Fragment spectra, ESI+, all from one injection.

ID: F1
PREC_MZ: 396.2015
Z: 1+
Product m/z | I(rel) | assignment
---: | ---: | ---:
213.128 | 17.61 | C15H17O+
241.123 | 23.75 | 
255.138 | 36.38 | C17H19O2+
259.134 | 17.32 | C16H19O3+
269.154 | 18.20 | C18H21O2+
273.149 | 23.16 | C17H21O3+
283.133 | 33.33 | C18H19O3+
287.128 | 17.83 | C17H19O4+
287.164 | 23.78 | C18H23O3+
297.149 | 21.26 | C19H21O3+
301.144 | 46.63 | C18H21O4+
315.159 | 53.76 | C19H23O4+
319.154 | 33.57 | C18H23O5+
329.138 | 36.30 | C19H21O5+
333.170 | 56.01 | C19H25O5+
343.154 | 45.34 | C20H23O5+
343.191 | 22.63 | 
347.149 | 44.65 | C19H23O6+
361.165 | 100.00 | C20H25O6+
361.203 | 27.95 | 
379.137 | 20.41 | 
379.175 | 93.70 | C20H27O7+
$$$$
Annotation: Likely formula C20H26O7 ([M+NH4]+, ion C20H30NO7+). (p = 0.97). Elutes at 7.0 min.

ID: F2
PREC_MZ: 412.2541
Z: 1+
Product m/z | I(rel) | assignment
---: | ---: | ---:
89.060 | 7.06 | C4H9O2+
97.065 | 6.50 | C6H9O+
101.060 | 47.24 | C5H9O2+
117.055 | 31.13 | C5H9O3+
129.091 | 100.00 | C7H13O2+
133.086 | 7.46 | C6H13O3+
141.091 | 27.86 | C8H13O2+
161.081 | 3.55 | 
183.138 | 7.76 | C11H19O2+
267.143 | 4.99 | 
299.128 | 3.66 | 
317.138 | 5.74 | 
331.154 | 4.41 | 
335.149 | 3.74 | 
345.133 | 4.90 | 
345.170 | 3.80 | 
349.165 | 4.90 | 
359.186 | 3.93 | 
363.143 | 6.14 | 
377.158 | 8.53 | 
377.197 | 6.59 | 
395.170 | 6.32 | 
$$$$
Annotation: Likely formula C18H34O9 ([M+NH4]+, ion C18H38NO9+). Class: Carboxylic acids and derivatives. (p = 0.98). Elutes at 7.2 min.

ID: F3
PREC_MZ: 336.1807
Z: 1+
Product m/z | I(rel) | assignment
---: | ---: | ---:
135.081 | 4.86 | C9H11O+
147.081 | 4.08 | C10H11O+
171.117 | 3.02 | 
181.101 | 3.37 | 
195.117 | 3.91 | 
199.112 | 11.01 | C14H15O+
213.128 | 13.48 | C15H17O+
223.112 | 3.25 | 
227.143 | 6.90 | C16H19O+
230.101 | 3.43 | 
237.130 | 3.50 | 
239.143 | 6.81 | C17H19O+
241.122 | 28.59 | C16H17O2+
255.138 | 40.99 | C17H19O2+
257.154 | 5.86 | C17H21O2+
259.097 | 9.21 | C15H15O4+
259.133 | 19.92 | C16H19O3+
273.149 | 12.15 | C17H21O3+
283.133 | 16.37 | C18H19O3+
301.144 | 100.00 | C18H21O4+
319.154 | 97.02 | C18H23O5+
336.182 | 8.34 | precursor
$$$$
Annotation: Likely formula C18H22O5 ([M+NH4]+, ion C18H26NO5+). (p = 0.99). Elutes at 6.8 min.

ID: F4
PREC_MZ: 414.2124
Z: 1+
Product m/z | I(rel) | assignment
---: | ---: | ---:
165.091 | 30.49 | C10H13O2+
183.102 | 37.43 | C10H15O3+
241.123 | 30.13 | 
245.117 | 29.27 | 
255.138 | 27.91 | C17H19O2+
259.133 | 36.52 | 
273.149 | 45.17 | C17H21O3+
287.128 | 37.01 | C17H19O4+
301.144 | 63.53 | C18H21O4+
305.138 | 33.08 | C17H21O5+
315.159 | 36.45 | C19H23O4+
319.154 | 61.62 | C18H23O5+
329.138 | 33.94 | C19H21O5+
333.170 | 56.84 | C19H25O5+
337.165 | 29.86 | C18H25O6+
347.149 | 66.11 | C19H23O6+
351.181 | 45.29 | C19H27O6+
361.165 | 65.43 | C20H25O6+
365.160 | 63.33 | C19H25O7+
379.137 | 27.83 | 
379.175 | 100.00 | C20H27O7+
397.186 | 41.72 | C20H29O8+
$$$$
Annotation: Likely formula C20H28O8 ([M+NH4]+, ion C20H32NO8+). (p = 0.97). Elutes at 6.8 min.

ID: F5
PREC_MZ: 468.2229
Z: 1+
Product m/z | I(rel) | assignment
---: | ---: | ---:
107.086 | 22.60 | C8H11+
241.123 | 22.66 | C16H17O2+
267.138 | 23.11 | 
299.128 | 22.41 | 
309.148 | 26.78 | C20H21O3+
313.144 | 31.93 | 
327.159 | 38.84 | C20H23O4+
341.138 | 25.78 | C20H21O5+
355.154 | 50.63 | C21H23O5+
359.150 | 23.08 | C20H23O6+
369.170 | 26.86 | C22H25O5+
373.165 | 47.56 | C21H25O6+
383.145 | 23.13 | 
387.181 | 55.08 | C22H27O6+
391.179 | 28.93 | 
401.157 | 39.84 | 
405.193 | 46.31 | 
415.168 | 48.93 | 
415.216 | 25.66 | 
419.173 | 38.21 | 
433.186 | 100.00 | C23H29O8+
451.202 | 44.17 | 
$$$$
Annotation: Likely formula C23H30O9 ([M+NH4]+, ion C23H34NO9+). (p = 0.94). Elutes at 6.8 min.

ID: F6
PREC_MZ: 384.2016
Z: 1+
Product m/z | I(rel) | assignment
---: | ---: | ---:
229.122 | 30.86 | 
243.138 | 34.74 | C16H19O2+
257.117 | 20.08 | C16H17O3+
257.154 | 21.04 | C17H21O2+
261.149 | 24.32 | C16H21O3+
271.133 | 39.65 | C17H19O3+
275.128 | 24.55 | C16H19O4+
285.149 | 24.35 | C18H21O3+
289.107 | 22.25 | C16H17O5+
289.144 | 48.61 | C17H21O4+
299.128 | 19.81 | C18H19O4+
303.159 | 53.17 | C18H23O4+
307.154 | 33.59 | C17H23O5+
317.139 | 45.31 | C18H21O5+
321.170 | 51.37 | C18H25O5+
331.154 | 53.12 | C19H23O5+
335.112 | 23.86 | 
335.149 | 48.12 | C18H23O6+
349.128 | 31.42 | 
349.165 | 100.00 | C19H25O6+
367.137 | 27.42 | 
367.176 | 71.24 | C19H27O7+
$$$$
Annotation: Likely formula C19H26O7 ([M+NH4]+, ion C19H30NO7+). (p = 0.98). Elutes at 6.7 min.

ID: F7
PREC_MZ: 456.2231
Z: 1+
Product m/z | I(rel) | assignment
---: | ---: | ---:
83.086 | 30.44 | C6H11+
101.060 | 24.98 | C5H9O2+
111.081 | 39.50 | C7H11O+
143.107 | 100.00 | C8H15O2+
155.107 | 27.59 | C9H15O2+
199.112 | 25.17 | C14H15O+
227.107 | 24.58 | C15H15O2+
259.132 | 22.08 | C16H19O3+
283.133 | 23.32 | 
301.144 | 29.10 | 
315.159 | 24.12 | C19H23O4+
329.138 | 32.91 | C19H21O5+
343.154 | 40.97 | C20H23O5+
347.149 | 22.23 | C19H23O6+
361.165 | 46.90 | C20H25O6+
371.147 | 22.67 | 
375.181 | 22.66 | C21H27O6+
389.159 | 43.38 | C21H25O7+
403.170 | 31.91 | 
407.173 | 42.14 | 
421.186 | 60.50 | C22H29O8+
439.201 | 28.98 | 
$$$$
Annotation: Likely formula C22H30O9 ([M+NH4]+, ion C22H34NO9+). (p = 0.94). Elutes at 7.1 min.

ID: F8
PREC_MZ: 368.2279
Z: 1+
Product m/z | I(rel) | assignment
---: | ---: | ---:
87.081 | 2.54 | 
97.065 | 5.91 | C6H9O+
101.060 | 60.64 | C5H9O2+
117.055 | 24.95 | C5H9O3+
129.091 | 100.00 | C7H13O2+
131.070 | 6.75 | C6H11O3+
141.091 | 20.32 | C8H13O2+
223.117 | 4.53 | C9H19O6+
259.170 | 2.31 | 
273.149 | 3.23 | 
287.164 | 4.15 | 
291.159 | 2.08 | 
301.144 | 2.03 | 
305.138 | 2.50 | 
305.175 | 3.98 | 
315.159 | 4.02 | 
319.154 | 2.43 | 
333.133 | 2.64 | 
333.170 | 9.48 | 
351.143 | 3.89 | 
351.181 | 7.36 | 
$$$$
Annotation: Likely formula C16H30O8 ([M+NH4]+, ion C16H34NO8+). (p = 0.93). Elutes at 7.1 min.

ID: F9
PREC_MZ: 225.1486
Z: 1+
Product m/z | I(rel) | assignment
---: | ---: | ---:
81.070 | 4.74 | C6H9+
85.065 | 6.55 | C5H9O+
93.070 | 4.91 | C7H9+
95.086 | 7.40 | C7H11+
99.044 | 6.51 | C5H7O2+
105.070 | 5.04 | C8H9+
107.086 | 12.15 | C8H11+
109.101 | 100.00 | C8H13+
113.060 | 5.84 | C6H9O2+
119.086 | 6.53 | C9H11+
121.101 | 15.58 | C9H13+
127.112 | 5.29 | C8H15O+
131.086 | 6.08 | C10H11+
137.096 | 4.59 | C9H13O+
147.117 | 19.29 | C11H15+
149.096 | 25.73 | C10H13O+
161.133 | 5.81 | C12H17+
165.091 | 12.19 | C10H13O2+
165.128 | 11.25 | C11H17O+
189.127 | 14.70 | C13H17O+
207.138 | 16.80 | C13H19O2+
225.148 | 28.15 | precursor
$$$$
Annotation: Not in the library, but it fragments like 7-methylidene-10-oxo-4-propan-2-ylundec-5-enoic acid (C=C(C=CC(CCC(=O)O)C(C)C)CCC(C)=O) offset by -28.0313 = -C2H4. So [M+H]+ of C13H20O3. The scaffold is a hypothesis. Elutes at 7.0 min.

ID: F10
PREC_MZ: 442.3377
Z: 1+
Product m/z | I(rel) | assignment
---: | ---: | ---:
83.086 | 35.79 | C6H11+
89.060 | 23.97 | C4H9O2+
99.044 | 8.53 | C5H7O2+
111.081 | 40.21 | C7H11O+
115.075 | 5.80 | C6H11O2+
117.091 | 43.95 | C6H13O2+
133.086 | 14.33 | C6H13O3+
143.107 | 100.00 | C8H15O2+
155.107 | 26.61 | C9H15O2+
175.133 | 17.21 | C9H19O3+
233.175 | 5.84 | C12H25O4+
283.174 | 9.42 | 
301.144 | 5.16 | 
329.138 | 7.40 | 
347.149 | 8.65 | 
361.164 | 6.38 | 
375.143 | 8.54 | 
379.176 | 5.29 | 
389.158 | 5.12 | 
393.153 | 9.74 | 
407.169 | 11.18 | 
425.179 | 5.70 | 
$$$$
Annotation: Likely formula C21H44O8 ([M+NH4]+, ion C21H48NO8+). Class: Organooxygen compounds. (p = 0.97). Elutes at 6.9 min.

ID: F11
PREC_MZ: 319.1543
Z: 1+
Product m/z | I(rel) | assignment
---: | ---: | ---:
121.065 | 26.32 | C8H9O+
135.081 | 19.17 | C9H11O+
147.081 | 15.23 | C10H11O+
157.101 | 20.45 | C12H13+
171.117 | 23.11 | C13H15+
173.097 | 14.77 | C12H13O+
177.091 | 17.43 | C11H13O2+
185.133 | 16.77 | C14H17+
199.112 | 34.81 | C14H15O+
213.128 | 37.30 | C15H17O+
227.143 | 23.00 | C16H19O+
231.137 | 16.05 | C15H19O2+
241.123 | 57.76 | C16H17O2+
255.138 | 67.77 | C17H19O2+
259.097 | 23.82 | C15H15O4+
259.133 | 44.60 | C16H19O3+
273.149 | 33.35 | C17H21O3+
283.133 | 25.46 | C18H19O3+
287.130 | 14.87 | 
301.144 | 100.00 | C18H21O4+
301.180 | 21.64 | 
319.154 | 89.45 | precursor
$$$$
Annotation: The ion is C18H23O5+. Possibly formed in the source. (p = 1.00). Elutes at 6.9 min.

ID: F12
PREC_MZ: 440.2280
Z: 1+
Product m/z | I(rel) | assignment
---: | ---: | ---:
285.149 | 30.27 | 
299.128 | 27.81 | 
299.165 | 33.18 | C19H23O3+
313.144 | 31.67 | C19H21O4+
327.123 | 28.27 | C19H19O5+
327.160 | 48.61 | C20H23O4+
331.154 | 28.22 | C19H23O5+
341.175 | 34.11 | C21H25O4+
345.133 | 45.14 | C19H21O6+
345.171 | 50.93 | C20H25O5+
359.186 | 57.03 | C21H27O5+
363.144 | 30.20 | C19H23O7+
373.166 | 46.39 | C21H25O6+
377.158 | 32.13 | 
377.197 | 34.45 | 
387.181 | 66.21 | C22H27O6+
391.138 | 38.16 | 
391.177 | 40.75 | 
405.152 | 53.52 | 
405.192 | 100.00 | C22H29O7+
423.163 | 39.23 | 
423.213 | 41.50 | 
$$$$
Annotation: Likely formula C22H30O8 ([M+NH4]+, ion C22H34NO8+). (p = 0.96). Elutes at 6.8 min.

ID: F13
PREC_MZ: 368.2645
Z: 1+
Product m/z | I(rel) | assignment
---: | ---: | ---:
83.086 | 6.92 | C6H11+
89.060 | 12.68 | C4H9O2+
97.101 | 33.25 | C7H13+
101.060 | 2.51 | 
107.086 | 4.84 | C8H11+
125.096 | 60.89 | C8H13O+
133.086 | 7.29 | C6H13O3+
157.122 | 100.00 | C9H17O2+
169.122 | 5.10 | C10H17O2+
195.123 | 19.32 | C8H19O5+
245.154 | 2.58 | 
259.170 | 2.28 | 
273.149 | 3.32 | 
287.165 | 3.94 | 
301.144 | 2.58 | 
305.139 | 2.26 | 
305.175 | 4.75 | 
315.159 | 3.21 | 
319.155 | 4.05 | 
333.170 | 8.61 | 
351.143 | 3.15 | 
351.181 | 7.46 | 
$$$$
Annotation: Likely formula C17H34O7 ([M+NH4]+, ion C17H38NO7+). (p = 0.94). Elutes at 7.2 min.

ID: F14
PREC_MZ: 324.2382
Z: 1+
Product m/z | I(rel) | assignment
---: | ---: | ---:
81.070 | 2.28 | 
83.086 | 6.81 | C6H11+
89.060 | 9.72 | C4H9O2+
97.101 | 31.86 | C7H13+
101.060 | 84.23 | C5H9O2+
107.086 | 5.21 | C8H11+
125.096 | 58.98 | C8H13O+
129.091 | 3.19 | 
131.070 | 9.77 | C6H11O3+
133.086 | 3.36 | 
143.107 | 2.50 | 
151.097 | 16.46 | C6H15O4+
157.122 | 100.00 | C9H17O2+
169.122 | 2.49 | 
229.123 | 2.91 | 
243.138 | 2.79 | 
261.149 | 3.99 | 
271.170 | 3.04 | 
289.144 | 7.14 | 
289.180 | 4.85 | 
307.155 | 11.30 | 
307.190 | 2.91 | 
$$$$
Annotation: Likely formula C15H30O6 ([M+NH4]+, ion C15H34NO6+). (p = 0.98). Elutes at 7.1 min.

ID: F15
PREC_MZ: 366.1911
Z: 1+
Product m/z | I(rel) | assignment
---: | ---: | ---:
171.117 | 9.75 | C13H15+
197.133 | 20.59 | C15H17+
229.123 | 11.62 | C15H17O2+
239.143 | 12.89 | C17H19O+
243.138 | 28.47 | C16H19O2+
257.154 | 42.94 | C17H21O2+
267.138 | 11.82 | C18H19O2+
271.133 | 19.87 | C17H19O3+
285.149 | 48.19 | C18H21O3+
289.144 | 16.97 | C17H21O4+
289.180 | 9.97 | C18H25O3+
303.159 | 82.03 | C18H23O4+
313.144 | 27.49 | C19H21O4+
313.180 | 12.93 | 
317.139 | 15.14 | C18H21O5+
331.117 | 10.28 | 
331.154 | 78.22 | C19H23O5+
331.191 | 27.34 | 
349.128 | 11.85 | 
349.165 | 100.00 | C19H25O6+
349.202 | 17.94 | 
366.192 | 37.92 | precursor
$$$$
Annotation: Likely formula C19H24O6 ([M+NH4]+, ion C19H28NO6+). (p = 0.98). Elutes at 6.8 min.

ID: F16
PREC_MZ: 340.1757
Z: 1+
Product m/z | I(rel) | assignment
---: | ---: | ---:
135.080 | 6.95 | C9H11O+
159.117 | 8.08 | C12H15+
178.123 | 100.00 | C11H16NO+
203.107 | 7.72 | C13H15O2+
217.123 | 13.24 | C14H17O2+
231.138 | 14.28 | C15H19O2+
245.118 | 16.03 | C15H17O3+
259.133 | 17.52 | C16H19O3+
259.169 | 8.64 | 
263.128 | 10.28 | C15H19O4+
273.113 | 7.29 | C16H17O4+
277.144 | 27.42 | C16H21O4+
287.128 | 10.80 | C17H19O4+
287.164 | 11.46 | 
291.123 | 13.39 | C16H19O5+
295.154 | 6.82 | C16H23O5+
305.139 | 35.50 | C17H21O5+
305.175 | 20.08 | 
308.149 | 9.47 | C16H22NO5+
323.149 | 37.18 | C17H23O6+
323.186 | 16.98 | 
340.176 | 7.23 | precursor
$$$$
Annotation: The ion is C17H26NO6+. (p = 1.00). Elutes at 6.8 min.

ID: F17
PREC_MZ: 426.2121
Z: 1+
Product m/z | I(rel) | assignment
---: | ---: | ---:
229.122 | 18.70 | C15H17O2+
243.138 | 20.91 | C16H19O2+
253.123 | 20.24 | 
257.118 | 17.93 | 
271.133 | 28.86 | 
285.149 | 34.29 | C18H21O3+
299.128 | 23.83 | C18H19O4+
299.165 | 20.69 | C19H23O3+
303.160 | 25.74 | C18H23O4+
313.144 | 43.30 | C19H21O4+
317.139 | 20.66 | C18H21O5+
327.160 | 22.67 | C20H23O4+
331.155 | 54.26 | C19H23O5+
341.139 | 18.20 | C20H21O5+
345.170 | 44.81 | C20H25O5+
349.166 | 25.43 | C19H25O6+
359.149 | 48.02 | C20H23O6+
363.181 | 43.38 | C20H27O6+
373.165 | 39.35 | C21H25O6+
377.161 | 54.64 | C20H25O7+
391.176 | 100.00 | C21H27O7+
409.187 | 53.73 | C21H29O8+
$$$$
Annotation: Likely formula C21H28O8 ([M+NH4]+, ion C21H32NO8+). (p = 0.97). Elutes at 7.0 min.

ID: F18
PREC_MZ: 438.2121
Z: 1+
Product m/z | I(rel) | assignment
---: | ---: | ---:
241.124 | 17.70 | 
283.133 | 21.64 | 
297.149 | 31.88 | C19H21O3+
301.144 | 18.64 | C18H21O4+
311.164 | 23.68 | C20H23O3+
315.159 | 28.88 | C19H23O4+
325.143 | 36.55 | C20H21O4+
329.138 | 17.38 | C19H21O5+
329.175 | 27.29 | C20H25O4+
339.159 | 22.29 | C21H23O4+
343.155 | 41.77 | C20H23O5+
353.138 | 17.26 | C21H21O5+
357.170 | 53.52 | C21H25O5+
361.165 | 22.41 | C20H25O6+
371.149 | 35.33 | C21H23O6+
375.180 | 47.36 | C21H27O6+
385.164 | 45.58 | C22H25O6+
385.203 | 21.91 | 
389.161 | 34.91 | C21H25O7+
403.175 | 100.00 | C22H27O7+
403.214 | 19.37 | 
421.188 | 63.38 | 
$$$$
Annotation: Likely formula C22H28O8 ([M+NH4]+, ion C22H32NO8+). (p = 0.95). Elutes at 6.7 min.

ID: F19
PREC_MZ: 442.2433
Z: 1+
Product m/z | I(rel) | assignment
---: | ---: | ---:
115.076 | 29.57 | C6H11O2+
117.055 | 86.87 | C5H9O3+
127.076 | 100.00 | C7H11O2+
241.123 | 18.46 | C16H17O2+
259.133 | 19.63 | 
269.117 | 18.31 | 
287.128 | 22.36 | 
301.144 | 22.83 | 
315.123 | 22.16 | 
329.138 | 30.88 | C19H21O5+
329.175 | 18.84 | C20H25O4+
347.149 | 39.75 | C19H23O6+
361.164 | 26.22 | C20H25O6+
365.160 | 26.07 | C19H25O7+
375.144 | 34.40 | 
379.175 | 23.73 | C20H27O7+
389.158 | 24.60 | 
389.198 | 19.79 | 
393.153 | 36.45 | 
407.170 | 53.22 | 
407.210 | 17.74 | 
425.179 | 23.97 | 
$$$$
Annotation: Likely formula C22H32O8 ([M+NH4]+, ion C22H36NO8+). (p = 0.93). Elutes at 6.8 min.
Structure candidates for C22H32O8 [M+NH4]+, most likely first: Nigakilactone h, COC1=CC(C)C2CC3OC(=O)CC4(O)C(C)(O)C(OC)C(O)C(C2(C)C1=O)C34C 0.11; not listed 0.89

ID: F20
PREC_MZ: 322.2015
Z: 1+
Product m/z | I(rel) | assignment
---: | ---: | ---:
93.070 | 1.61 | C7H9+
121.065 | 13.78 | C8H9O+
124.076 | 8.48 | C7H10NO+
138.092 | 4.30 | C8H12NO+
164.107 | 1.68 | C10H14NO+
168.102 | 1.64 | C9H14NO2+
192.138 | 2.49 | C12H18NO+
220.133 | 5.76 | C13H18NO2+
222.150 | 1.76 | C13H20NO2+
238.144 | 2.66 | C13H20NO3+
259.133 | 2.00 | C16H19O3+
259.169 | 1.57 | C17H23O2+
269.153 | 1.62 | C18H21O2+
286.181 | 3.93 | C18H24NO2+
287.128 | 2.68 | 
287.164 | 3.12 | C18H23O3+
290.140 | 1.56 | 
304.160 | 1.52 | 
304.191 | 25.07 | C18H26NO3+
305.139 | 4.61 | 
305.175 | 3.57 | C18H25O4+
322.202 | 100.00 | precursor
$$$$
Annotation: The ion is C18H28NO4+. (p = 1.00). Elutes at 6.9 min.

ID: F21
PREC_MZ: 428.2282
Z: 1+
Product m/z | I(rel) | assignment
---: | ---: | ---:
210.149 | 45.04 | C12H20NO2+
273.112 | 51.95 | 
287.128 | 50.29 | 
301.144 | 46.66 | C18H21O4+
305.139 | 45.41 | 
315.123 | 53.86 | C18H19O5+
315.159 | 69.87 | C19H23O4+
333.133 | 75.10 | C18H21O6+
333.170 | 58.69 | C19H25O5+
343.155 | 46.53 | C20H23O5+
347.148 | 50.68 | C19H23O6+
347.186 | 64.50 | C20H27O5+
351.144 | 55.76 | C18H23O7+
361.128 | 55.03 | 
361.165 | 67.87 | C20H25O6+
365.160 | 64.36 | C19H25O7+
375.181 | 74.66 | C21H27O6+
379.138 | 80.03 | 
379.177 | 48.12 | 
393.154 | 97.66 | 
393.192 | 100.00 | C21H29O7+
411.157 | 52.64 | 
$$$$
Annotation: The ion is C21H34NO8+. (p = 0.97). Elutes at 6.7 min.

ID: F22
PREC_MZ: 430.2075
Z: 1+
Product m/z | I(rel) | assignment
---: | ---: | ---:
215.107 | 43.75 | C14H15O2+
229.122 | 43.24 | C15H17O2+
247.133 | 43.85 | C15H19O3+
257.117 | 54.15 | 
271.133 | 39.06 | C17H19O3+
275.128 | 53.61 | 
285.113 | 42.43 | C17H17O4+
289.144 | 53.03 | C17H21O4+
303.123 | 58.79 | C17H19O5+
317.139 | 71.68 | C18H21O5+
321.134 | 42.38 | C17H21O6+
331.155 | 45.14 | C19H23O5+
335.149 | 79.88 | C18H23O6+
345.133 | 49.15 | C19H21O6+
345.171 | 40.92 | 
349.165 | 44.09 | C19H25O6+
353.164 | 50.39 | 
363.144 | 100.00 | C19H23O7+
367.176 | 57.13 | C19H27O7+
377.155 | 50.49 | 
381.154 | 88.48 | C19H25O8+
395.170 | 94.34 | C20H27O8+
$$$$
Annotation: The ion is C20H32NO9+. (p = 1.00). Elutes at 6.9 min.

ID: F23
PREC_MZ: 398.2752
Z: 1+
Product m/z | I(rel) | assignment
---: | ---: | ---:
83.086 | 30.52 | C6H11+
89.060 | 20.02 | C4H9O2+
99.044 | 19.26 | C5H7O2+
111.081 | 38.87 | C7H11O+
133.086 | 19.80 | C6H13O3+
143.107 | 100.00 | C8H15O2+
155.107 | 19.59 | C9H15O2+
169.122 | 13.71 | C10H17O2+
285.149 | 12.10 | 
303.123 | 13.76 | 
303.159 | 13.85 | 
317.139 | 10.68 | 
317.175 | 14.65 | 
331.155 | 10.85 | 
335.149 | 11.94 | 
345.170 | 15.48 | 
349.128 | 12.76 | 
349.166 | 11.33 | 
363.143 | 19.15 | 
363.181 | 26.64 | 
381.154 | 15.17 | 
381.192 | 14.51 | 
$$$$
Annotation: Likely formula C18H36O8 ([M+NH4]+, ion C18H40NO8+). (p = 0.99). Elutes at 6.8 min.

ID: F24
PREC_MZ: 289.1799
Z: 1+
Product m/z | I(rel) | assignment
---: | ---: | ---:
85.065 | 12.92 | C5H9O+
135.081 | 10.05 | C9H11O+
147.080 | 7.52 | C10H11O+
149.096 | 6.57 | C10H13O+
163.112 | 7.19 | C11H15O+
171.117 | 10.43 | C13H15+
173.096 | 8.28 | C12H13O+
175.075 | 11.20 | C11H11O2+
185.133 | 11.25 | C14H17+
187.112 | 14.78 | C13H15O+
189.127 | 15.44 | C13H17O+
201.127 | 9.33 | C14H17O+
203.143 | 8.08 | C14H19O+
205.123 | 15.43 | C13H17O2+
213.128 | 25.32 | C15H17O+
219.138 | 16.66 | C14H19O2+
229.158 | 23.40 | C16H21O+
231.138 | 86.13 | C15H19O2+
247.169 | 11.27 | C16H23O2+
253.159 | 7.23 | C18H21O+
271.169 | 38.67 | C18H23O2+
289.180 | 100.00 | precursor
$$$$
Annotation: The ion is C18H25O3+. (p = 1.00). Elutes at 7.1 min.

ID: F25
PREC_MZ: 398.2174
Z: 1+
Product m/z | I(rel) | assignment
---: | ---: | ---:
155.107 | 39.65 | C9H15O2+
243.138 | 33.03 | 
257.154 | 34.38 | C17H21O2+
285.149 | 44.90 | C18H21O3+
289.143 | 28.05 | C17H21O4+
299.164 | 27.69 | C19H23O3+
303.123 | 44.80 | C17H19O5+
303.159 | 53.08 | C18H23O4+
317.175 | 54.59 | C19H25O4+
321.133 | 30.32 | C17H21O6+
321.170 | 32.79 | C18H25O5+
331.117 | 30.83 | 
331.154 | 48.05 | C19H23O5+
335.148 | 37.23 | C18H23O6+
335.186 | 39.28 | C19H27O5+
345.170 | 52.44 | C20H25O5+
349.128 | 41.48 | 
349.165 | 46.48 | C19H25O6+
363.143 | 55.62 | 
363.181 | 100.00 | C20H27O6+
381.153 | 48.24 | 
381.192 | 64.65 | C20H29O7+
$$$$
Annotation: Likely formula C20H28O7 ([M+NH4]+, ion C20H32NO7+). (p = 0.98). Elutes at 7.1 min.

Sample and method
Source given for the study: Ocean Environmental Samples
Acquired on: Q Exactive
Method: Q Exactive
Title: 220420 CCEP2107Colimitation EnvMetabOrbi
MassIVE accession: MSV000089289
